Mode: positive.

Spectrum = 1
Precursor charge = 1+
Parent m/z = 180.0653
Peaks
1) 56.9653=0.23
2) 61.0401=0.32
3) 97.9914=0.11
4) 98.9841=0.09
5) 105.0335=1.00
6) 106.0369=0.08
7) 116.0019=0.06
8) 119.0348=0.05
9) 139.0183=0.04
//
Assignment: Ion formula C9H10NO3+; adduct and structure open. Class: Benzene and substituted derivatives. It comes off at 2.6 min.
Peaks:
105.0335 = C7H5O+

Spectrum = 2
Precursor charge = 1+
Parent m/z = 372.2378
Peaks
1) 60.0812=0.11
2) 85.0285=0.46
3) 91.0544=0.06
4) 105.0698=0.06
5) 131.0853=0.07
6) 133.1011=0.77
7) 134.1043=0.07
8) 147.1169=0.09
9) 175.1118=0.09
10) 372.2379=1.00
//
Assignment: Fragments are those of a acylcarnitine. Mass fits CAR 12:2;O2, C19H33NO6, as [M+H]+. It comes off at 1.5 min.
Peaks:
60.0812 = C3H10N+
85.0285 = C4H5O2+
91.0544 = C7H7+
105.0698 = C8H9+
131.0853 = C10H11+
133.1011 = C10H13+
147.1169 = C11H15+
175.1118 = C12H15O+
372.2379 = C19H34NO6+ precursor

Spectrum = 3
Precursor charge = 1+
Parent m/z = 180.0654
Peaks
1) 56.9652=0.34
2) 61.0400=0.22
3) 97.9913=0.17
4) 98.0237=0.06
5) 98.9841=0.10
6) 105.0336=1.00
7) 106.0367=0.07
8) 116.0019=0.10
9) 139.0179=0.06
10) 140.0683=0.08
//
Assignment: Ion formula C9H10NO3+; adduct and structure open. Class: Benzene and substituted derivatives. It comes off at 2.8 min.
Peaks:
98.0237 = C4H4NO2+
105.0336 = C7H5O+

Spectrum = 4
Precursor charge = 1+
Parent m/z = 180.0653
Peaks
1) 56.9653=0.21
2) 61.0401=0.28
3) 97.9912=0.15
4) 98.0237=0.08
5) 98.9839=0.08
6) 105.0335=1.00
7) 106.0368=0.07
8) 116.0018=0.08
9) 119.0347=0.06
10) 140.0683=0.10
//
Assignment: Ion formula C9H10NO3+; adduct and structure open. It comes off at 2.4 min.
Peaks:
98.0237 = C4H4NO2+
105.0335 = C7H5O+

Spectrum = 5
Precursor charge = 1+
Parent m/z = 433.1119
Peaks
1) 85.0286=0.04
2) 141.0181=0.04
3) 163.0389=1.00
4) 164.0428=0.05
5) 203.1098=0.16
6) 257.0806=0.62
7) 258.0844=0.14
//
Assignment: Ion formula C21H21O10+; adduct and structure open. It comes off at 2.7 min.
Peaks:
85.0286 = C4H5O2+
141.0181 = C6H5O4+
163.0389 = C9H7O3+
257.0806 = C15H13O4+

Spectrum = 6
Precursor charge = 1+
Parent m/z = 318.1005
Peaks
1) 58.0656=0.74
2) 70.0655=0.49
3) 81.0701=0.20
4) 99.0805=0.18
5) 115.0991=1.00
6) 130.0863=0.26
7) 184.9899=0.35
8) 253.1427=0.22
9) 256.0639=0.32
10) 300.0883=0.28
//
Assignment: Likely formula C13H19NO6S ([M+H]+, ion C13H20NO6S+). It comes off at 2.4 min.
Peaks:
58.0656 = C3H8N+
70.0655 = C4H8N+
81.0701 = C6H9+
99.0805 = C6H11O+
130.0863 = C6H12NO2+
184.9899 = C7H5O4S+
256.0639 = C11H14NO4S+

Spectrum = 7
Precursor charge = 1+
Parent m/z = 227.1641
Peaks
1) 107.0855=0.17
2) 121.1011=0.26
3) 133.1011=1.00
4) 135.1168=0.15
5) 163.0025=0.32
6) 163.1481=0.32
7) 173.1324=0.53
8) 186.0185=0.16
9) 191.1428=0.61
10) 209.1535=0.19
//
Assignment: Likely formula C13H22O3 ([M+H]+, ion C13H23O3+). It comes off at 2.4 min.
Peaks:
107.0855 = C8H11+
121.1011 = C9H13+
133.1011 = C10H13+
135.1168 = C10H15+
163.1481 = C12H19+
173.1324 = C13H17+
191.1428 = C13H19O+
209.1535 = C13H21O2+

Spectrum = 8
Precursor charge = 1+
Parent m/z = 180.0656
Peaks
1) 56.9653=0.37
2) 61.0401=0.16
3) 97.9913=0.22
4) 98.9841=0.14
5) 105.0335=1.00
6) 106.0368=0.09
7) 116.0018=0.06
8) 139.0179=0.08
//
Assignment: Ion formula C9H10NO3+; adduct and structure open. It comes off at 3.4 min.
Peaks:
105.0335 = C7H5O+

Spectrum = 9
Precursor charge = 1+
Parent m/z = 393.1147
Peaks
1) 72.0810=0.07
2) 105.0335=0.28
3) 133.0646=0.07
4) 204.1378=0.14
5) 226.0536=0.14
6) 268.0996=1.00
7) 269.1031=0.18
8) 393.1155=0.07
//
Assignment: Likely formula C15H24N2O6S2 ([M+H]+, ion C15H25N2O6S2+). It comes off at 3.5 min.
Candidates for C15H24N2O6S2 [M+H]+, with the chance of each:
CCCN(CCC)S(=O)(=O)c1ccc(C(=O)NCCS(=O)(=O)O)cc1 (in silico): 0.23
not listed: 0.77
Peaks:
72.0810 = C4H10N+
105.0335 = C7H5O+
133.0646 = C9H9O+
204.1378 = C13H18NO+
226.0536 = C10H12NO3S+
268.0996 = C13H18NO3S+
393.1155 = C15H25N2O6S2+ precursor

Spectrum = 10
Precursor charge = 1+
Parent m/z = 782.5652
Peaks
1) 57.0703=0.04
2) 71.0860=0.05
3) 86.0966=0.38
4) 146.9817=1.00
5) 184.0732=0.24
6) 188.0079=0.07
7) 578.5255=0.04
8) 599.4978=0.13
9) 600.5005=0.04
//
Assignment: [M+Na]+ of PC 34:1, C42H82NO8P. It comes off at 5.3 min.
Peaks:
57.0703 = C4H9+
71.0860 = C5H11+
86.0966 = C5H12N+
146.9817 = C2H5NaO4P+
188.0079 = C4H8NNaO4P+
599.4978 = C37H68NaO4+

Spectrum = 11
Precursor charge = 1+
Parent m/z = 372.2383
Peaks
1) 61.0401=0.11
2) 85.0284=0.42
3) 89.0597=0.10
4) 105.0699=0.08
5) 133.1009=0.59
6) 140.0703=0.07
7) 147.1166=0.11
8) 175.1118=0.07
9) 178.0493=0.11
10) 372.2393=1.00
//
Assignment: Lipid: CAR 12:2;O2 (C19H33NO6, [M+H]+). Only the carbons, unsaturation and extra oxygens of the chain are known. It comes off at 1.9 min.
Peaks:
85.0284 = C4H5O2+
89.0597 = C4H9O2+
105.0699 = C8H9+
133.1009 = C10H13+
140.0703 = C7H10NO2+
147.1166 = C11H15+
175.1118 = C12H15O+
178.0493 = C9H8NO3+
372.2393 = C19H34NO6+ precursor

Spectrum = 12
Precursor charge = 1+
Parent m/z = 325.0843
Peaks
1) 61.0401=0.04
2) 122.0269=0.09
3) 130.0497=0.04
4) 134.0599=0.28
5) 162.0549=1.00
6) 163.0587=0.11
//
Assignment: Likely formula C14H16N2O5S ([M+H]+, ion C14H17N2O5S+). It comes off at 1.6 min.
Peaks:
122.0269 = C3H8NO2S+
130.0497 = C5H8NO3+
134.0599 = C8H8NO+
162.0549 = C9H8NO2+

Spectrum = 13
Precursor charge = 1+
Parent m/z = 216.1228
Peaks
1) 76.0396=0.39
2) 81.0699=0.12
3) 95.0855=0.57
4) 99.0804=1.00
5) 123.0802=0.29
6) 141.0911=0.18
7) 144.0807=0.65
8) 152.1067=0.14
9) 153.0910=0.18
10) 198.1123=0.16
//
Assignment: Ion formula C10H18NO4+; adduct and structure open. Class: Carboxylic acids and derivatives. It comes off at 1.5 min.
Candidates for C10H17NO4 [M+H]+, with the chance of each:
CC1CCCC(CC(=O)NCC(=O)O)O1 (in silico): 0.09
2-[(2,4,5-trimethyloxolane-3-carbonyl)amino]acetic acid, CC1OC(C)C(C(=O)NCC(=O)O)C1C: 0.03
not listed: 0.88
Peaks:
76.0396 = C2H6NO2+
81.0699 = C6H9+
95.0855 = C7H11+
99.0804 = C6H11O+
123.0802 = C8H11O+
141.0911 = C8H13O2+
144.0807 = C10H10N+
152.1067 = C9H14NO+
153.0910 = C9H13O2+
198.1123 = C10H16NO3+

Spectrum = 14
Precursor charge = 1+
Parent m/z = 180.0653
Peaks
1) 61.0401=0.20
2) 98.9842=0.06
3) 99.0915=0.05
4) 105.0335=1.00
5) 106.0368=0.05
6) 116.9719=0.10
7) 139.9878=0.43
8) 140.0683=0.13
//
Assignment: Ion formula C9H10NO3+; adduct and structure open. It comes off at 5.5 min.
Peaks:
105.0335 = C7H5O+

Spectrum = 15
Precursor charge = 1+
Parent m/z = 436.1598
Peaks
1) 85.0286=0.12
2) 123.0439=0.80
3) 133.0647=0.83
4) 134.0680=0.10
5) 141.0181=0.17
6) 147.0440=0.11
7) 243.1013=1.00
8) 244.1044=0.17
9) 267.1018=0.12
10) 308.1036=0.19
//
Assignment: Likely formula C21H22O9 ([M+NH4]+, ion C21H26NO9+). Class: Isoflavonoids. It comes off at 2.9 min.
Candidates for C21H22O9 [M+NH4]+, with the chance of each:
Equol 7-O-glucuronide, O=C(O)C1OC(Oc2ccc3c(c2)OCC(c2ccc(O)cc2)C3)C(O)C(O)C1O: 0.27
Equol 4'-O-glucuronide, O=C(O)C1OC(Oc2ccc(C3COc4cc(O)ccc4C3)cc2)C(O)C(O)C1O: 0.09
not listed: 0.64
Peaks:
85.0286 = C4H5O2+
123.0439 = C7H7O2+
133.0647 = C9H9O+
141.0181 = C6H5O4+
147.0440 = C9H7O2+
243.1013 = C15H15O3+
267.1018 = C17H15O3+
308.1036 = C19H16O4+•

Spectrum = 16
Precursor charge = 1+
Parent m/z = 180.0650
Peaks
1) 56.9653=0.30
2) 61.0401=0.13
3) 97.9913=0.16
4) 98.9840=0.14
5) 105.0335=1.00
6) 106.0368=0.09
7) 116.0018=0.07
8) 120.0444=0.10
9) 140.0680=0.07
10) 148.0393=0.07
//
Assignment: Ion formula C9H10NO3+; adduct and structure open. Class: Benzene and substituted derivatives. It comes off at 3.0 min.
Peaks:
105.0335 = C7H5O+
120.0444 = C7H6NO+
148.0393 = C8H6NO2+

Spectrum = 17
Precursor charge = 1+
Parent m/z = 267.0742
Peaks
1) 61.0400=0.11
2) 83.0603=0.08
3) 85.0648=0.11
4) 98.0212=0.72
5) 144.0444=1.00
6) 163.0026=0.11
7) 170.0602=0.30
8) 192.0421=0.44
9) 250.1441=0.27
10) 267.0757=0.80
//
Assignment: Likely formula C13H12N2O3 ([M+Na]+, ion C13H12N2NaO3+). Class: Carboxylic acids and derivatives. It comes off at 2.9 min.
Candidates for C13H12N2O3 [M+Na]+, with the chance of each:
2-[3-(1H-indol-2-yl)prop-2-enoylamino]acetic acid, O=C(O)CNC(=O)C=Cc1cc2ccccc2[nH]1: 0.18
Indolyl-3-acryloylglycine, O=C(O)CNC(=O)C=Cc1c[nH]c2ccccc12: 0.15
not listed: 0.67
Peaks:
83.0603 = C4H7N2+
85.0648 = C5H9O+
98.0212 = C2H5NNaO2+
144.0444 = C9H6NO+
170.0602 = C11H8NO+
192.0421 = C11H7NNaO+
267.0757 = C13H12N2NaO3+ precursor

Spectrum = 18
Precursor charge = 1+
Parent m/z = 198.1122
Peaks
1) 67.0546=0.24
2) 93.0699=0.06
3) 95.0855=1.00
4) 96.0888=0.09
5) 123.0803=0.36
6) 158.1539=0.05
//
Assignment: Ion formula C10H16NO3+; adduct and structure open. It comes off at 2.7 min.
Peaks:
67.0546 = C5H7+
93.0699 = C7H9+
95.0855 = C7H11+
123.0803 = C8H11O+

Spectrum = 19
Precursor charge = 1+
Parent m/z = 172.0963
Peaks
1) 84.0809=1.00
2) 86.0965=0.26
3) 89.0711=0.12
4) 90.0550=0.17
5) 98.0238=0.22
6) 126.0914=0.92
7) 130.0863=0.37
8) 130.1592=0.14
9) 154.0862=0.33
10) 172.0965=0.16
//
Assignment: Ion formula C8H14NO3+; adduct and structure open. Class: Carboxylic acids and derivatives. It comes off at 1.3 min.
Peaks:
84.0809 = C5H10N+
86.0965 = C5H12N+
90.0550 = C3H8NO2+
98.0238 = C4H4NO2+
126.0914 = C7H12NO+
130.0863 = C6H12NO2+
154.0862 = C8H12NO2+
172.0965 = C8H14NO3+ precursor

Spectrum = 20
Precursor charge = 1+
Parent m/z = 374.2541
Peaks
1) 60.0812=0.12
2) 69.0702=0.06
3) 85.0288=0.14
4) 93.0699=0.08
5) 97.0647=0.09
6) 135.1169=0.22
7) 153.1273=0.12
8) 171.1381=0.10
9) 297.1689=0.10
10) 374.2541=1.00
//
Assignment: Level 3: CAR 12:1;O2 | C19H35NO6 | [M+H]+. It comes off at 2.9 min.
Peaks:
60.0812 = C3H10N+
69.0702 = C5H9+
85.0288 = C4H5O2+
93.0699 = C7H9+
97.0647 = C6H9O+
135.1169 = C10H15+
153.1273 = C10H17O+
171.1381 = C10H19O2+
297.1689 = C16H25O5+
374.2541 = C19H36NO6+ precursor

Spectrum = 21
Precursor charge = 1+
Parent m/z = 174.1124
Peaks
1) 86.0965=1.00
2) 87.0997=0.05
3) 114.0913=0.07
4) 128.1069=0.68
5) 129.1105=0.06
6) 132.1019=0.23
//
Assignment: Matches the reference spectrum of N-acetyl-l-leucine. Formula C8H15NO3, ion [M+H]+, structure CC(=O)NC(CC(C)C)C(=O)O. The spectrum does not separate it from N-Acetyl-D-allo-isoleucine (CCC(C)C(NC(C)=O)C(=O)O). It comes off at 1.8 min.
Peaks:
86.0965 = C5H12N+
128.1069 = C7H14NO+
132.1019 = C6H14NO2+

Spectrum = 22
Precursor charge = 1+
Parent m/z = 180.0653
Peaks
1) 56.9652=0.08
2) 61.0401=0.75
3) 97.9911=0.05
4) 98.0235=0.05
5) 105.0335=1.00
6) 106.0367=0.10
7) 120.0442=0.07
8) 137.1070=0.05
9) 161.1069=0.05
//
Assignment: Ion formula C9H10NO3+; adduct and structure open. Class: Benzene and substituted derivatives. It comes off at 1.7 min.
Peaks:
98.0235 = C4H4NO2+
105.0335 = C7H5O+
120.0442 = C7H6NO+

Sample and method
Sample origin: Rattus norvegicus
MS platform: Q Exactive
Preparation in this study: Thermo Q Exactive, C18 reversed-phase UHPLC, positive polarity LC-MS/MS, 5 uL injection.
Method: C18 RP-UHPLC, Q Exactive, positive mode
Material: urine
